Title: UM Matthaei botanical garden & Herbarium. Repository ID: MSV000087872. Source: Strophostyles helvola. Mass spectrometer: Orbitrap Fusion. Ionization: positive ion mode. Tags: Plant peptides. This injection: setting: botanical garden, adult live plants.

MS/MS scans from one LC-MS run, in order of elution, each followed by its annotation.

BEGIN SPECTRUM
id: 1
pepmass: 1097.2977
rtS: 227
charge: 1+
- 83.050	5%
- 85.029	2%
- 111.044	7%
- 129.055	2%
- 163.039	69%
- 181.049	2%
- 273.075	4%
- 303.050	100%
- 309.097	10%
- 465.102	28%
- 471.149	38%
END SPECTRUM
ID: Composition C48H57O29+; not identified further.
Annotated peaks: 83.050: C5H7O+; 111.044: C6H7O2+; 163.039: C9H7O3+; 303.050: C15H11O7+; 309.097: C15H17O7+; 465.102: C21H21O12+; 471.149: C21H27O12+

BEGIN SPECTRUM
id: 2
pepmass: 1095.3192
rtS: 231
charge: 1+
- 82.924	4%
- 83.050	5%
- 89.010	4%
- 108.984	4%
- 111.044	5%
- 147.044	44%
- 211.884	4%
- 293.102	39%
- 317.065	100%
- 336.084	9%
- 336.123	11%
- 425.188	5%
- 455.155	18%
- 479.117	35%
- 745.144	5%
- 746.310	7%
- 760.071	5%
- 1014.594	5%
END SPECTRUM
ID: Likely formula C49H58O28 ([M+H]+, ion C49H59O28+).
Annotated peaks: 83.050: C5H7O+; 111.044: C6H7O2+; 147.044: C9H7O2+; 293.102: C15H17O6+; 317.065: C16H13O7+; 455.155: C21H27O11+; 745.144: C30H33O22+

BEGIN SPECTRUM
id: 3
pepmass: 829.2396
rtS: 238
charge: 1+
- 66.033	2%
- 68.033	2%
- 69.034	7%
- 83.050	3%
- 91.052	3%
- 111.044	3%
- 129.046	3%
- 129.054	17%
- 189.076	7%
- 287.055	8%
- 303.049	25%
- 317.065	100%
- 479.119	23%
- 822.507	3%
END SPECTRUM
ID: Likely formula C36H44O22 ([M+H]+, ion C36H45O22+).
Annotated peaks: 69.034: C4H5O+; 129.054: C6H9O3+; 189.076: C8H13O5+; 287.055: C15H11O6+; 303.049: C15H11O7+; 317.065: C16H13O7+; 479.119: C22H23O12+
Chance of each structure for C36H44O22 [M+H]+: COc1cc(-c2oc3cc(OC4OC(CO)C(O)C(O)C4O)cc(O)c3c(=O)c2OC2OC(COC3OC(C)C(OC(C)=O)C(O)C3O)C(O)C(O)C2O)ccc1O (in silico): 0.17; COc1cc(-c2oc3cc(O)cc(O)c3c(=O)c2OC2OC(COC3OC(CO)C(O)C(O)C3O)C(O)C(O)C2OC2OC(C)C(OC(C)=O)C(O)C2O)ccc1O: 0.03; other: 0.80

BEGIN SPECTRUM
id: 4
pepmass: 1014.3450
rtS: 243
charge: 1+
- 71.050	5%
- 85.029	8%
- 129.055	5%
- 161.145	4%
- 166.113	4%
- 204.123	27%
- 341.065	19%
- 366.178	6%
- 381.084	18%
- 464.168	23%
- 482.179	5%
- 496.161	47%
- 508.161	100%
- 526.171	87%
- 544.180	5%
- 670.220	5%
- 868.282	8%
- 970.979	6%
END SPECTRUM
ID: Unassigned.

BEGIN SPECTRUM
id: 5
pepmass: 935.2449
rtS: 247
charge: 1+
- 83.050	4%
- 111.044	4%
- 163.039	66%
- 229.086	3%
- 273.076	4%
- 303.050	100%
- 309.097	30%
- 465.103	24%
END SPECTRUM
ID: Composition C42H47O24+; not identified further.
Annotated peaks: 163.039: C9H7O3+; 303.050: C15H11O7+; 309.097: C15H17O7+; 465.103: C21H21O12+

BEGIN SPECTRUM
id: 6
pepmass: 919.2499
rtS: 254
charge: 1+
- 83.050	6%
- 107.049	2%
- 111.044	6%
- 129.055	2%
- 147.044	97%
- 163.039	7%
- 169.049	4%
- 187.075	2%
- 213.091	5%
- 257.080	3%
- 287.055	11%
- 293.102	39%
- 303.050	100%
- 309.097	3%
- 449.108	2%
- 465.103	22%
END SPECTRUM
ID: Composition C42H47O23+; not identified further.
Annotated peaks: 83.050: C5H7O+; 111.044: C6H7O2+; 147.044: C9H7O2+; 163.039: C9H7O3+; 169.049: C8H9O4+; 213.091: C14H13O2+; 287.055: C15H11O6+; 293.102: C15H17O6+; 303.050: C15H11O7+; 465.103: C21H21O12+

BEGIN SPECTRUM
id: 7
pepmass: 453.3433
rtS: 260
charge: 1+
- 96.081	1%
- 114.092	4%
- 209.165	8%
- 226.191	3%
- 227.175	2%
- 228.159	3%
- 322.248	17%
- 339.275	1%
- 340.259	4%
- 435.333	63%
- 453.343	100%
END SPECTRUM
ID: Composition C24H45N4O4+; not identified further.
Annotated peaks: 114.092: C6H12NO+; 209.165: C12H21N2O+; 226.191: C12H24N3O+; 228.159: C12H22NO3+; 322.248: C18H32N3O2+; 340.259: C18H34N3O3+; 435.333: C24H43N4O3+; 453.343: precursor

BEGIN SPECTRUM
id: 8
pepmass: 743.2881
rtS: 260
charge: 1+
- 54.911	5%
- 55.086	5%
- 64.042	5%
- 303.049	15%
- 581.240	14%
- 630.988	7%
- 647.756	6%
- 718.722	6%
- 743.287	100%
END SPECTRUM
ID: Not annotated.

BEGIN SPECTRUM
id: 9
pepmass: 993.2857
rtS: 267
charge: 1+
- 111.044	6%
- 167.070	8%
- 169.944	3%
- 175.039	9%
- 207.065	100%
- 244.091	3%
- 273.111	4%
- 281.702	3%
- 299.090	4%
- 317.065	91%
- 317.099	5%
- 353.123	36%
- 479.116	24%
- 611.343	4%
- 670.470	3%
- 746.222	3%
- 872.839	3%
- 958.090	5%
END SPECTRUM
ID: Likely formula C45H52O25 ([M+H]+, ion C45H53O25+).
Annotated peaks: 111.044: C6H7O2+; 167.070: C9H11O3+; 175.039: C10H7O3+; 207.065: C11H11O4+; 317.065: C16H13O7+; 353.123: C17H21O8+
Chance of each structure for C45H52O25 [M+H]+: COc1cc(-c2oc3cc(OC4OC(C)C(O)C(O)C4O)cc(O)c3c(=O)c2OC2OC(CO)C(O)C(O)C2OC2OC(COC(=O)C=Cc3cc(OC)c(O)c(OC)c3)C(O)C(O)C2O)ccc1O: 0.12; COc1cc(-c2oc3cc(O)cc(O)c3c(=O)c2OC2OC(COC3OC(C)C(O)C(O)C3O)C(O)C(O)C2OC2OC(COC(=O)C=Cc3cc(OC)c(O)c(OC)c3)C(O)C(O)C2O)ccc1O (in silico): 0.07; COc1cc(-c2oc3cc(OC4OC(CO)C(O)C(O)C4O)cc(O)c3c(=O)c2OC2OC(COC3OC(C)C(O)C(O)C3O)C(O)C(O)C2OC(=O)C=Cc2cc(OC)c(O)c(OC)c2)ccc1O (in silico): 0.03; other: 0.78

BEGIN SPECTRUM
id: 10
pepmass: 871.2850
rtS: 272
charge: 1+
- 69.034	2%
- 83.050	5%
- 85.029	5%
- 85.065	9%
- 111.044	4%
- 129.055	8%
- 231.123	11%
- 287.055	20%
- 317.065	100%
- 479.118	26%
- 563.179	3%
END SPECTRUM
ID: Likely formula C39H50O22 ([M+H]+, ion C39H51O22+).
Annotated peaks: 83.050: C5H7O+; 85.029: C4H5O2+; 85.065: C5H9O+; 129.055: C6H9O3+; 231.123: C11H19O5+; 287.055: C15H11O6+; 317.065: C16H13O7+; 479.118: C22H23O12+

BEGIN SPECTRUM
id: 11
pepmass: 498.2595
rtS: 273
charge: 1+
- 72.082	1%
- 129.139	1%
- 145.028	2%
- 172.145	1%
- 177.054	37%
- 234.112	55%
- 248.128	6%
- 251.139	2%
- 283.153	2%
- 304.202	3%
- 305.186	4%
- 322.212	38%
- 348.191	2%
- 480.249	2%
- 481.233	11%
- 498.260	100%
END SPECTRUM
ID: Composition C27H36N3O6+; not identified further.
Annotated peaks: 177.054: C10H9O3+; 234.112: C13H16NO3+; 248.128: C14H18NO3+; 304.202: C17H26N3O2+; 305.186: C17H25N2O3+; 322.212: C17H28N3O3+; 480.249: C27H34N3O5+; 481.233: C27H33N2O6+; 498.260: precursor

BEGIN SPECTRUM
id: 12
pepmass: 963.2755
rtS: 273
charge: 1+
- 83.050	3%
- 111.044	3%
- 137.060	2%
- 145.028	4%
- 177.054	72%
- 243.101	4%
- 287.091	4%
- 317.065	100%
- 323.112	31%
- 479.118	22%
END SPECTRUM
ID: Composition C44H51O24+; not identified further. Class: Flavonoids.
Annotated peaks: 177.054: C10H9O3+; 243.101: C15H15O3+; 317.065: C16H13O7+; 323.112: C16H19O7+; 479.118: C22H23O12+

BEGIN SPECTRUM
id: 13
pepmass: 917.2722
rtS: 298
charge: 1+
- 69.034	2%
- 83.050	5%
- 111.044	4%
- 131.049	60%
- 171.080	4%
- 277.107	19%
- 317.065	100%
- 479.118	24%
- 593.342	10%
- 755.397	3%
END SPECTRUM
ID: Composition C43H49O22+; not identified further.
Annotated peaks: 83.050: C5H7O+; 131.049: C9H7O+; 277.107: C15H17O5+; 317.065: C16H13O7+; 479.118: C22H23O12+

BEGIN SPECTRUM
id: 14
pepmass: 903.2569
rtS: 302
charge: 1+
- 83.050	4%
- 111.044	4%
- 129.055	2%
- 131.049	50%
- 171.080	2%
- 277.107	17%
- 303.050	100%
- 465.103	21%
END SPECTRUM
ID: Composition C42H47O22+; not identified further. Class: Flavonoids.
Annotated peaks: 83.050: C5H7O+; 111.044: C6H7O2+; 131.049: C9H7O+; 277.107: C15H17O5+; 303.050: C15H11O7+; 465.103: C21H21O12+

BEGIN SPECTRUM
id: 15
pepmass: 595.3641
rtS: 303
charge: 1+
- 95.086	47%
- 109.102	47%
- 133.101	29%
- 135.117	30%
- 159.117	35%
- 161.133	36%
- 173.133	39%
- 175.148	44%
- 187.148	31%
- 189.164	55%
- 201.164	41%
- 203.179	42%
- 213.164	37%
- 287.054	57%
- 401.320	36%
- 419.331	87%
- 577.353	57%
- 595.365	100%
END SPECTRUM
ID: Level 3: related to the [M+H]+ ion of a known compound, CC(=O)OCC1(C)C(OC(C)=O)CCC2(C)CC3CCC4C(=CC(=O)C5C(C)(C)C(OC(C)=O)CCC45C)CC3(C)CC21, with -H4 (-4.0313 Da). 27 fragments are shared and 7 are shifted. So [M+H]+ of C36H50O7. Treat the relationship as a lead only.
Annotated peaks: 95.086: C7H11+; 109.102: C8H13+; 133.101: C10H13+; 135.117: C10H15+; 159.117: C12H15+; 161.133: C12H17+; 173.133: C13H17+; 175.148: C13H19+; 187.148: C14H19+; 189.164: C14H21+; 201.164: C15H21+; 203.179: C15H23+; 213.164: C16H21+; 401.320: C30H41+; 419.331: C30H43O+; 577.353: C36H49O6+; 595.365: precursor

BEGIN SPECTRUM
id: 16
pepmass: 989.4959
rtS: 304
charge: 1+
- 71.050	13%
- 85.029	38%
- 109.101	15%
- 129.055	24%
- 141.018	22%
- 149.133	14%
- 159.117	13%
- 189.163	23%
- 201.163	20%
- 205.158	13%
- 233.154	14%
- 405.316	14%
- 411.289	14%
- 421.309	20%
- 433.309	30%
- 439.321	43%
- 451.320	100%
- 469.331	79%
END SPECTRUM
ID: Likely formula C48H76O21 ([M+H]+, ion C48H77O21+). Class: Prenol lipids.
Annotated peaks: 71.050: C4H7O+; 85.029: C4H5O2+; 109.101: C8H13+; 129.055: C6H9O3+; 141.018: C6H5O4+; 149.133: C11H17+; 159.117: C12H15+; 189.163: C14H21+; 201.163: C15H21+; 205.158: C14H21O+; 233.154: C15H21O2+; 405.316: C29H41O+; 411.289: C27H39O3+; 421.309: C29H41O2+; 433.309: C30H41O2+; 439.321: C29H43O3+; 451.320: C30H43O3+; 469.331: C30H45O4+

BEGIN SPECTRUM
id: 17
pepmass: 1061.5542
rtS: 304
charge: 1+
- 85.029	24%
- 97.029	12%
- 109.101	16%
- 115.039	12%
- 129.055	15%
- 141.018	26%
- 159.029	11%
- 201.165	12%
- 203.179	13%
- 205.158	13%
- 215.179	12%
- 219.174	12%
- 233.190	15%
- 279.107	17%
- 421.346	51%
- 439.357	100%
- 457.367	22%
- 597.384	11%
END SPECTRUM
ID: Likely formula C52H84O22 ([M+H]+, ion C52H85O22+).
Annotated peaks: 85.029: C4H5O2+; 97.029: C5H5O2+; 109.101: C8H13+; 115.039: C5H7O3+; 129.055: C6H9O3+; 141.018: C6H5O4+; 159.029: C6H7O5+; 201.165: C15H21+; 203.179: C15H23+; 205.158: C14H21O+; 215.179: C16H23+; 219.174: C15H23O+; 233.190: C16H25O+; 279.107: C11H19O8+; 421.346: C30H45O+; 439.357: C30H47O2+; 457.367: C30H49O3+; 597.384: C29H57O12+

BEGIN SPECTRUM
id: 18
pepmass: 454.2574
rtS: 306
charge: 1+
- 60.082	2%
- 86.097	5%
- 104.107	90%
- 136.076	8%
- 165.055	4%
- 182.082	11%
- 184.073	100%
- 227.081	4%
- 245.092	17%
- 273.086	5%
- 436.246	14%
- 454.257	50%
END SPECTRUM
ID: Likely formula C20H40NO8P ([M+H]+, ion C20H41NO8P+). Class: Glycerophospholipids.
Annotated peaks: 86.097: C5H12N+; 104.107: C5H14NO+; 136.076: C8H10NO+; 165.055: C9H9O3+; 182.082: C9H12NO3+; 184.073: C5H15NO4P+; 436.246: C20H39NO7P+; 454.257: precursor

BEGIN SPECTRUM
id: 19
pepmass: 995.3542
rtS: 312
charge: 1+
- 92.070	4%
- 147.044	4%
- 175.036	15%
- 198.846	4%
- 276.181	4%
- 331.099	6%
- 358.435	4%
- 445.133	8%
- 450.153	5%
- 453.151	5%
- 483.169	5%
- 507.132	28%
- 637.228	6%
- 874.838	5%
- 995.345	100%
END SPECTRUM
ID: No annotation.

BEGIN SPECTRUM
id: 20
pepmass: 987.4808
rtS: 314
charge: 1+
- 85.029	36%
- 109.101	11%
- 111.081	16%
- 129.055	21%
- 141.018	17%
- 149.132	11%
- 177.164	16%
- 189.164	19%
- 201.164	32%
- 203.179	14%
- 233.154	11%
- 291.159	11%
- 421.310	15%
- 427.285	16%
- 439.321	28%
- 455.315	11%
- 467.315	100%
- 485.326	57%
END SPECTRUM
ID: Likely formula C48H74O21 ([M+H]+, ion C48H75O21+).
Annotated peaks: 85.029: C4H5O2+; 109.101: C8H13+; 111.081: C7H11O+; 129.055: C6H9O3+; 141.018: C6H5O4+; 149.132: C11H17+; 177.164: C13H21+; 189.164: C14H21+; 201.164: C15H21+; 203.179: C15H23+; 233.154: C15H21O2+; 291.159: C17H23O4+; 421.310: C29H41O2+; 427.285: C27H39O4+; 439.321: C29H43O3+; 455.315: C29H43O4+; 467.315: C30H43O4+; 485.326: C30H45O5+

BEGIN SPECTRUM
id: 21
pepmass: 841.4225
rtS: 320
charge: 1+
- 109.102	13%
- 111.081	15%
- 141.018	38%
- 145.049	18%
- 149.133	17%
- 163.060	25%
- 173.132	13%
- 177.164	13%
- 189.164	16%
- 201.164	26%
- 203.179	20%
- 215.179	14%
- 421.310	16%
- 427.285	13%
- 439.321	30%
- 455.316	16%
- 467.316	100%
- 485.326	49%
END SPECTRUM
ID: Likely formula C42H64O17 ([M+H]+, ion C42H65O17+).
Annotated peaks: 109.102: C8H13+; 111.081: C7H11O+; 141.018: C6H5O4+; 145.049: C6H9O4+; 149.133: C11H17+; 163.060: C6H11O5+; 173.132: C13H17+; 177.164: C13H21+; 189.164: C14H21+; 201.164: C15H21+; 203.179: C15H23+; 215.179: C16H23+; 421.310: C29H41O2+; 427.285: C27H39O4+; 439.321: C29H43O3+; 455.316: C29H43O4+; 467.316: C30H43O4+; 485.326: C30H45O5+

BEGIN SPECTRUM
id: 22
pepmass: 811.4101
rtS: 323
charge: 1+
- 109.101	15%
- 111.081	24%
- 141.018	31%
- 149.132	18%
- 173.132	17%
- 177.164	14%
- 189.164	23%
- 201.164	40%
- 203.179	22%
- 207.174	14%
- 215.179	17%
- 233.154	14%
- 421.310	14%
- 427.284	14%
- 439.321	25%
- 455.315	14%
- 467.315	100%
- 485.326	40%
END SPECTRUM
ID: Likely formula C41H62O16 ([M+H]+, ion C41H63O16+).
Annotated peaks: 109.101: C8H13+; 111.081: C7H11O+; 141.018: C6H5O4+; 149.132: C11H17+; 173.132: C13H17+; 177.164: C13H21+; 189.164: C14H21+; 201.164: C15H21+; 203.179: C15H23+; 207.174: C14H23O+; 215.179: C16H23+; 233.154: C15H21O2+; 421.310: C29H41O2+; 427.284: C27H39O4+; 439.321: C29H43O3+; 455.315: C29H43O4+; 467.315: C30H43O4+; 485.326: C30H45O5+

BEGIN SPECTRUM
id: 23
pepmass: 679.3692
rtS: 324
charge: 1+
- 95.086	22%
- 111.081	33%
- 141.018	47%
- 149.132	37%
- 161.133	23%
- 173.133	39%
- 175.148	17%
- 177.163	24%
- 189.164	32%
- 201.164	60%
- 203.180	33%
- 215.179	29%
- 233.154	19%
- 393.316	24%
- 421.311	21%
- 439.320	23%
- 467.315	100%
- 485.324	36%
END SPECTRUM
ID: Likely formula C36H54O12 ([M+H]+, ion C36H55O12+).
Annotated peaks: 95.086: C7H11+; 111.081: C7H11O+; 141.018: C6H5O4+; 149.132: C11H17+; 161.133: C12H17+; 173.133: C13H17+; 175.148: C13H19+; 177.163: C13H21+; 189.164: C14H21+; 201.164: C15H21+; 203.180: C15H23+; 215.179: C16H23+; 233.154: C15H21O2+; 393.316: C28H41O+; 421.311: C29H41O2+; 439.320: C29H43O3+; 467.315: C30H43O4+

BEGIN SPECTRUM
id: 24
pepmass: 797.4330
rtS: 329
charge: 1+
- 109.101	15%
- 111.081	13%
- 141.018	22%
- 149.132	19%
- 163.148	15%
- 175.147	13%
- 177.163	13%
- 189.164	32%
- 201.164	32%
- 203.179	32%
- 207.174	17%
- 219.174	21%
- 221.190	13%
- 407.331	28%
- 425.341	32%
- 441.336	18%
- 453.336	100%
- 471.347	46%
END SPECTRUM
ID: Likely formula C41H64O15 ([M+H]+, ion C41H65O15+).
Annotated peaks: 109.101: C8H13+; 111.081: C7H11O+; 141.018: C6H5O4+; 149.132: C11H17+; 163.148: C12H19+; 175.147: C13H19+; 177.163: C13H21+; 189.164: C14H21+; 201.164: C15H21+; 203.179: C15H23+; 207.174: C14H23O+; 219.174: C15H23O+; 221.190: C15H25O+; 407.331: C29H43O+; 425.341: C29H45O2+; 441.336: C29H45O3+; 453.336: C30H45O3+; 471.347: C30H47O4+

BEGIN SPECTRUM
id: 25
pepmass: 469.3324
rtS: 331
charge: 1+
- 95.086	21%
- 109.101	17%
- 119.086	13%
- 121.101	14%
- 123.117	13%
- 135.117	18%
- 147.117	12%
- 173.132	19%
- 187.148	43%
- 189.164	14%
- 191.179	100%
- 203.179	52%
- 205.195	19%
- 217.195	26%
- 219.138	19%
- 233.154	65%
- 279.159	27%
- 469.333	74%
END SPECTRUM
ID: Level 3: related to the [M+H-H2O]+ ion of 3-O-acetyl-11-hydroxy-beta-boswellic acid, CC(=O)OC1CCC2(C)C(CCC3(C)C2C(O)C=C2C4C(C)C(C)CCC4(C)CCC23C)C1(C)C(=O)O, with -C2H4 (-28.0313 Da). (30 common, 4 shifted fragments) Ion formula C30H45O4+. The formula is firmer than the structure.
Annotated peaks: 95.086: C7H11+; 109.101: C8H13+; 119.086: C9H11+; 121.101: C9H13+; 123.117: C9H15+; 135.117: C10H15+; 147.117: C11H15+; 173.132: C13H17+; 187.148: C14H19+; 189.164: C14H21+; 191.179: C14H23+; 203.179: C15H23+; 205.195: C15H25+; 217.195: C16H25+; 219.138: C14H19O2+; 233.154: C15H21O2+; 469.333: precursor

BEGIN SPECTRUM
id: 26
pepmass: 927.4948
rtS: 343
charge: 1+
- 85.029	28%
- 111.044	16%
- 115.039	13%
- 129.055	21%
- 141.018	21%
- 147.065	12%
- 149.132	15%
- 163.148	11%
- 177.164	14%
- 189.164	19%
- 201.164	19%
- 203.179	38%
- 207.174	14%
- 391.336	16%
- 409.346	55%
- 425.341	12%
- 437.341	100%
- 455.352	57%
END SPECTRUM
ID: Likely formula C47H74O18 ([M+H]+, ion C47H75O18+).
Annotated peaks: 85.029: C4H5O2+; 111.044: C6H7O2+; 115.039: C5H7O3+; 129.055: C6H9O3+; 141.018: C6H5O4+; 147.065: C6H11O4+; 149.132: C11H17+; 163.148: C12H19+; 177.164: C13H21+; 189.164: C14H21+; 201.164: C15H21+; 203.179: C15H23+; 207.174: C14H23O+; 391.336: C29H43+; 409.346: C29H45O+; 425.341: C29H45O2+; 437.341: C30H45O2+; 455.352: C30H47O3+

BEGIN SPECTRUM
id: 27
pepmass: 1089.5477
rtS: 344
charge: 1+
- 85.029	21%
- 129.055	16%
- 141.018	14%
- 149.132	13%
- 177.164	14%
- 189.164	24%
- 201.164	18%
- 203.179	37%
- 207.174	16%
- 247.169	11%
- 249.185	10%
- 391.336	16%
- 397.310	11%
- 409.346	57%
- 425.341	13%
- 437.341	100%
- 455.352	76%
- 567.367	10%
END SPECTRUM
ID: Likely formula C53H84O23 ([M+H]+, ion C53H85O23+).
Annotated peaks: 85.029: C4H5O2+; 129.055: C6H9O3+; 141.018: C6H5O4+; 149.132: C11H17+; 177.164: C13H21+; 189.164: C14H21+; 201.164: C15H21+; 203.179: C15H23+; 207.174: C14H23O+; 247.169: C16H23O2+; 249.185: C16H25O2+; 391.336: C29H43+; 397.310: C27H41O2+; 409.346: C29H45O+; 425.341: C29H45O2+; 437.341: C30H45O2+; 455.352: C30H47O3+

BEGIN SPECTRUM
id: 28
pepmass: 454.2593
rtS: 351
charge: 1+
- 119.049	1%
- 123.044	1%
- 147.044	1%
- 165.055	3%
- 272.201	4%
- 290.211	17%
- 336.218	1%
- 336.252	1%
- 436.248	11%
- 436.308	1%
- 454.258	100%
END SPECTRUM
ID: Best ion formula, uncertain: C27H36NO5+.
Annotated peaks: 119.049: C8H7O+; 123.044: C7H7O2+; 147.044: C9H7O2+; 165.055: C9H9O3+; 272.201: C18H26NO+; 290.211: C18H28NO2+; 336.218: C19H30NO4+; 436.248: C27H34NO4+; 454.258: precursor

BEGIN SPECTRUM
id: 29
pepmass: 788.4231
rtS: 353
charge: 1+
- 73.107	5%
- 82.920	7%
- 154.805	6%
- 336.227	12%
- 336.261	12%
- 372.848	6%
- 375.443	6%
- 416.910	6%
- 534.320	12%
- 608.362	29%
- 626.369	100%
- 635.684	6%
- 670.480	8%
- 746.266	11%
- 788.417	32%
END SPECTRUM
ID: Unassigned.
